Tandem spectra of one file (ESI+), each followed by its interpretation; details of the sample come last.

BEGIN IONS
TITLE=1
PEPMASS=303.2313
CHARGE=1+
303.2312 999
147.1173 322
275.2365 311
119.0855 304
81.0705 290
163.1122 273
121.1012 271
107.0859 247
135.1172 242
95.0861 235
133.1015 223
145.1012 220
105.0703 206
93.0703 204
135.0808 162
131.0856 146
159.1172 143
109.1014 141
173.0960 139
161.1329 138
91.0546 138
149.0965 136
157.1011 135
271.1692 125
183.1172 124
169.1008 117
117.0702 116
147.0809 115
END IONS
Composition C20H31O2+; not identified further. (p = 1.00). RT = 663 s.
Peak formulas, by exact mass: 81.0705 C6H9+; 91.0546 C7H7+; 93.0703 C7H9+; 95.0861 C7H11+; 105.0703 C8H9+; 107.0859 C8H11+; 109.1014 C8H13+; 117.0702 C9H9+; 119.0855 C9H11+; 121.1012 C9H13+; 131.0856 C10H11+; 133.1015 C10H13+; 135.0808 C9H11O+; 135.1172 C10H15+; 145.1012 C11H13+; 147.0809 C10H11O+; 147.1173 C11H15+; 149.0965 C10H13O+; 157.1011 C12H13+; 159.1172 C12H15+; 161.1329 C12H17+; 163.1122 C11H15O+; 173.0960 C12H13O+; 275.2365 C19H31O+; 303.2312 precursor

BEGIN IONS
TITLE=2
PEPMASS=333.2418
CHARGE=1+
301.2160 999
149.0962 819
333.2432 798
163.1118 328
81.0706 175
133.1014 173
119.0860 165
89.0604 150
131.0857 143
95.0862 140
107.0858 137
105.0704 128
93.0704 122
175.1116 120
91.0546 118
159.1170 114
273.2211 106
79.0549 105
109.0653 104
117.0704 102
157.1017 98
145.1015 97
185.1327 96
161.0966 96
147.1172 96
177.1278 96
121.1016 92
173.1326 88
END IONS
Composition C21H33O3+; not identified further. (p = 1.00). RT = 662 s.
Peak formulas, by exact mass: 79.0549 C6H7+; 81.0706 C6H9+; 91.0546 C7H7+; 93.0704 C7H9+; 95.0862 C7H11+; 105.0704 C8H9+; 107.0858 C8H11+; 109.0653 C7H9O+; 117.0704 C9H9+; 119.0860 C9H11+; 121.1016 C9H13+; 131.0857 C10H11+; 133.1014 C10H13+; 145.1015 C11H13+; 147.1172 C11H15+; 149.0962 C10H13O+; 157.1017 C12H13+; 159.1170 C12H15+; 161.0966 C11H13O+; 163.1118 C11H15O+; 173.1326 C13H17+; 175.1116 C12H15O+; 177.1278 C12H17O+; 185.1327 C14H17+; 273.2211 C19H29O+; 301.2160 C20H29O2+; 333.2432 precursor

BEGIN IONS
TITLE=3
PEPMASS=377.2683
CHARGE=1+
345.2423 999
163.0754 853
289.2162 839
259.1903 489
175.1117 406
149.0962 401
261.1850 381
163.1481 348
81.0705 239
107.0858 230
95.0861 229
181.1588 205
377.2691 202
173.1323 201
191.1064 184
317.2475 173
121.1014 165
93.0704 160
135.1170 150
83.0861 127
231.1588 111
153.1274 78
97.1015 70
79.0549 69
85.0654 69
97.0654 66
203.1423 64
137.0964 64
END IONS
Composition C23H37O4+; not identified further. (p = 0.99). RT = 672 s.
Peak formulas, by exact mass: 79.0549 C6H7+; 81.0705 C6H9+; 83.0861 C6H11+; 85.0654 C5H9O+; 93.0704 C7H9+; 95.0861 C7H11+; 97.0654 C6H9O+; 97.1015 C7H13+; 107.0858 C8H11+; 121.1014 C9H13+; 135.1170 C10H15+; 137.0964 C9H13O+; 149.0962 C10H13O+; 153.1274 C10H17O+; 163.0754 C10H11O2+; 163.1481 C12H19+; 173.1323 C13H17+; 175.1117 C12H15O+; 181.1588 C12H21O+; 191.1064 C12H15O2+; 203.1423 C14H19O+; 231.1588 C12H23O4+; 259.1903 C14H27O4+; 261.1850 C17H25O2+; 289.2162 C19H29O2+; 317.2475 C21H33O2+; 345.2423 C22H33O3+; 377.2691 precursor

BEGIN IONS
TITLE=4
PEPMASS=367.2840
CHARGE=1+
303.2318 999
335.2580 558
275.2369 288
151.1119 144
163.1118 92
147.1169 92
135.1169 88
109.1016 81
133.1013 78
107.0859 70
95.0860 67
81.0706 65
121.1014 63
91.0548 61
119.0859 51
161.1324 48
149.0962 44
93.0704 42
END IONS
Composition C22H39O4+; not identified further. (p = 0.98). RT = 657 s.
Peak formulas, by exact mass: 81.0706 C6H9+; 91.0548 C7H7+; 93.0704 C7H9+; 95.0860 C7H11+; 107.0859 C8H11+; 109.1016 C8H13+; 119.0859 C9H11+; 121.1014 C9H13+; 133.1013 C10H13+; 135.1169 C10H15+; 147.1169 C11H15+; 149.0962 C10H13O+; 151.1119 C10H15O+; 161.1324 C12H17+; 163.1118 C11H15O+; 275.2369 C19H31O+; 303.2318 C20H31O2+; 335.2580 C21H35O3+

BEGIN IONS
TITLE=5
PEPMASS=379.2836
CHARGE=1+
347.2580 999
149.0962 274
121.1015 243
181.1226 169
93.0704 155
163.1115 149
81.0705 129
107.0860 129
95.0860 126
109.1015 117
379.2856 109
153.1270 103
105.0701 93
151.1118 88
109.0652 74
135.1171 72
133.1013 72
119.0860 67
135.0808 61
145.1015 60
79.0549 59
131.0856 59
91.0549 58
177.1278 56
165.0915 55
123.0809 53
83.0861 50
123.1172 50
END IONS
Composition C23H39O4+; not identified further. (p = 0.99). RT = 662 s.
Peak formulas, by exact mass: 79.0549 C6H7+; 81.0705 C6H9+; 83.0861 C6H11+; 91.0549 C7H7+; 93.0704 C7H9+; 95.0860 C7H11+; 105.0701 C8H9+; 107.0860 C8H11+; 109.0652 C7H9O+; 109.1015 C8H13+; 119.0860 C9H11+; 121.1015 C9H13+; 123.0809 C8H11O+; 123.1172 C9H15+; 131.0856 C10H11+; 133.1013 C10H13+; 135.0808 C9H11O+; 135.1171 C10H15+; 145.1015 C11H13+; 149.0962 C10H13O+; 151.1118 C10H15O+; 153.1270 C10H17O+; 163.1115 C11H15O+; 165.0915 C10H13O2+; 177.1278 C12H17O+; 181.1226 C11H17O2+; 347.2580 C22H35O3+; 379.2856 precursor

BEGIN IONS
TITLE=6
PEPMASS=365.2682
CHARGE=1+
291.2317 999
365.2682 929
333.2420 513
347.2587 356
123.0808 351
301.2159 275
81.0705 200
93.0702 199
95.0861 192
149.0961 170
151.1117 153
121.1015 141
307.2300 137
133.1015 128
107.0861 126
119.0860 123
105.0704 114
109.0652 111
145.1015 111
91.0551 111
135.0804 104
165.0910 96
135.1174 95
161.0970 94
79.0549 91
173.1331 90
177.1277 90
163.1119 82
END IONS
Composition C22H37O4+; not identified further. (p = 0.99). RT = 659 s.
Peak formulas, by exact mass: 79.0549 C6H7+; 81.0705 C6H9+; 91.0551 C7H7+; 93.0702 C7H9+; 95.0861 C7H11+; 105.0704 C8H9+; 107.0861 C8H11+; 109.0652 C7H9O+; 119.0860 C9H11+; 121.1015 C9H13+; 123.0808 C8H11O+; 133.1015 C10H13+; 135.0804 C9H11O+; 135.1174 C10H15+; 145.1015 C11H13+; 149.0961 C10H13O+; 151.1117 C10H15O+; 161.0970 C11H13O+; 163.1119 C11H15O+; 165.0910 C10H13O2+; 173.1331 C13H17+; 177.1277 C12H17O+; 291.2317 C19H31O2+; 301.2159 C20H29O2+; 333.2420 C21H33O3+; 347.2587 C22H35O3+; 365.2682 precursor

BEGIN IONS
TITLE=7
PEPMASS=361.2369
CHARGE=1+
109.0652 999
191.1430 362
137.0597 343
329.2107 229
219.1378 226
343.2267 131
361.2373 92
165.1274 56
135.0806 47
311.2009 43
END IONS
Composition C22H33O4+; not identified further. (p = 1.00). RT = 659 s.
Peak formulas, by exact mass: 109.0652 C7H9O+; 135.0806 C9H11O+; 137.0597 C8H9O2+; 165.1274 C11H17O+; 191.1430 C13H19O+; 219.1378 C14H19O2+; 311.2009 C21H27O2+; 329.2107 C21H29O3+; 343.2267 C22H31O3+; 361.2373 precursor

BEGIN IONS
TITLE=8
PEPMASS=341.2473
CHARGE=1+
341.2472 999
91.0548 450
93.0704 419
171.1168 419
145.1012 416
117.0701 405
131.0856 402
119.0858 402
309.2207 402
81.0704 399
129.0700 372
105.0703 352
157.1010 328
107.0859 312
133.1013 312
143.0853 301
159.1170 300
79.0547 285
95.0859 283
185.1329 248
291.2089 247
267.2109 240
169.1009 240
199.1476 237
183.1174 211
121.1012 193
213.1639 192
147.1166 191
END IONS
Composition C23H33O2+; not identified further. (p = 0.99). RT = 672 s.
Peak formulas, by exact mass: 79.0547 C6H7+; 81.0704 C6H9+; 91.0548 C7H7+; 93.0704 C7H9+; 95.0859 C7H11+; 105.0703 C8H9+; 107.0859 C8H11+; 117.0701 C9H9+; 119.0858 C9H11+; 121.1012 C9H13+; 129.0700 C10H9+; 131.0856 C10H11+; 133.1013 C10H13+; 143.0853 C11H11+; 145.1012 C11H13+; 147.1166 C11H15+; 157.1010 C12H13+; 159.1170 C12H15+; 169.1009 C13H13+; 171.1168 C13H15+; 183.1174 C14H15+; 185.1329 C14H17+; 199.1476 C15H19+; 213.1639 C16H21+; 267.2109 C20H27+; 309.2207 C22H29O+; 341.2472 precursor

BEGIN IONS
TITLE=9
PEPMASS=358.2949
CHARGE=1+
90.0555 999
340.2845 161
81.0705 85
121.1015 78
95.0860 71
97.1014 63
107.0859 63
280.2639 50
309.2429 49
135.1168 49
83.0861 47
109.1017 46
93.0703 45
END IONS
Composition C20H40NO4+; not identified further. Class: Carboxylic acids and derivatives. (p = 1.00). RT = 658 s.
Peak formulas, by exact mass: 81.0705 C6H9+; 83.0861 C6H11+; 90.0555 C3H8NO2+; 93.0703 C7H9+; 95.0860 C7H11+; 97.1014 C7H13+; 107.0859 C8H11+; 109.1017 C8H13+; 121.1015 C9H13+; 135.1168 C10H15+; 280.2639 C18H34NO+; 309.2429 C19H33O3+; 340.2845 C20H38NO3+

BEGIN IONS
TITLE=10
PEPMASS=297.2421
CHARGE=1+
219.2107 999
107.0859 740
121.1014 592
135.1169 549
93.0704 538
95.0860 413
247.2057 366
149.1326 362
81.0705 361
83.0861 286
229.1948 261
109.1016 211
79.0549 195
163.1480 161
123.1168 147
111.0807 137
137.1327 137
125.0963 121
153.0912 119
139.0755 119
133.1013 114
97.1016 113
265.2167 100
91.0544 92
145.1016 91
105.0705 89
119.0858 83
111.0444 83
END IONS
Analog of FA 16:1 methyl ester; mass difference +27.9949, +CO. So [M+H]+ of C18H32O3. The scaffold is a hypothesis. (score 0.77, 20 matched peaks). RT = 661 s.
Peak formulas, by exact mass: 81.0705 C6H9+; 83.0861 C6H11+; 93.0704 C7H9+; 95.0860 C7H11+; 97.1016 C7H13+; 107.0859 C8H11+; 109.1016 C8H13+; 111.0444 C6H7O2+; 111.0807 C7H11O+; 121.1014 C9H13+; 123.1168 C9H15+; 125.0963 C8H13O+; 135.1169 C10H15+; 137.1327 C10H17+; 139.0755 C8H11O2+; 149.1326 C11H17+; 153.0912 C9H13O2+; 163.1480 C12H19+; 219.2107 C16H27+; 247.2057 C17H27O+; 265.2167 C17H29O2+

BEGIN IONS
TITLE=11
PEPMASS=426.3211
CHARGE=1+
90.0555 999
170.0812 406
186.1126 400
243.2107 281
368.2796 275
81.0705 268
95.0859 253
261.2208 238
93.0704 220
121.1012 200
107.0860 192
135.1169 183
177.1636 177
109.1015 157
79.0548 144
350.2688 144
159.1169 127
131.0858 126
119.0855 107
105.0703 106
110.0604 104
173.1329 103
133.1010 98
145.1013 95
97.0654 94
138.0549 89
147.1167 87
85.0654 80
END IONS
Composition C24H44NO5+; not identified further. (p = 0.96). RT = 657 s.
Peak formulas, by exact mass: 79.0548 C6H7+; 81.0705 C6H9+; 85.0654 C5H9O+; 90.0555 C3H8NO2+; 93.0704 C7H9+; 95.0859 C7H11+; 97.0654 C6H9O+; 105.0703 C8H9+; 107.0860 C8H11+; 109.1015 C8H13+; 110.0604 C6H8NO+; 119.0855 C9H11+; 121.1012 C9H13+; 131.0858 C10H11+; 133.1010 C10H13+; 135.1169 C10H15+; 138.0549 C7H8NO2+; 145.1013 C11H13+; 147.1167 C11H15+; 159.1169 C12H15+; 170.0812 C8H12NO3+; 173.1329 C13H17+; 177.1636 C13H21+; 186.1126 C9H16NO3+; 261.2208 C18H29O+; 350.2688 C21H36NO3+; 368.2796 C21H38NO4+

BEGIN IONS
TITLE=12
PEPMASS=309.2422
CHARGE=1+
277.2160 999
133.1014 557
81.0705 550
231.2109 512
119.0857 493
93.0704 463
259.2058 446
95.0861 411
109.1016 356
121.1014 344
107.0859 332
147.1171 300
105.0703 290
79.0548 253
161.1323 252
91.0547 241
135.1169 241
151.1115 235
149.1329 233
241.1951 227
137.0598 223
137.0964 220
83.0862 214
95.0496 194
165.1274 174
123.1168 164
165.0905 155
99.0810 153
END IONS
Composition C19H33O3+; not identified further. Class: Fatty Acyls. May be an in-source fragment. (p = 0.99). RT = 661 s.
Peak formulas, by exact mass: 79.0548 C6H7+; 81.0705 C6H9+; 83.0862 C6H11+; 91.0547 C7H7+; 93.0704 C7H9+; 95.0496 C6H7O+; 95.0861 C7H11+; 99.0810 C6H11O+; 105.0703 C8H9+; 107.0859 C8H11+; 109.1016 C8H13+; 119.0857 C9H11+; 121.1014 C9H13+; 123.1168 C9H15+; 133.1014 C10H13+; 135.1169 C10H15+; 137.0598 C8H9O2+; 137.0964 C9H13O+; 147.1171 C11H15+; 149.1329 C11H17+; 151.1115 C10H15O+; 161.1323 C12H17+; 165.0905 C10H13O2+; 165.1274 C11H17O+; 231.2109 C17H27+; 241.1951 C18H25+; 259.2058 C18H27O+; 277.2160 C18H29O2+

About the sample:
Source given for the study: environmental samples
Acquired on: Q Exactive
Method: IODA acquisition, positive mode
Material: seawater dissolved organic matter
Project: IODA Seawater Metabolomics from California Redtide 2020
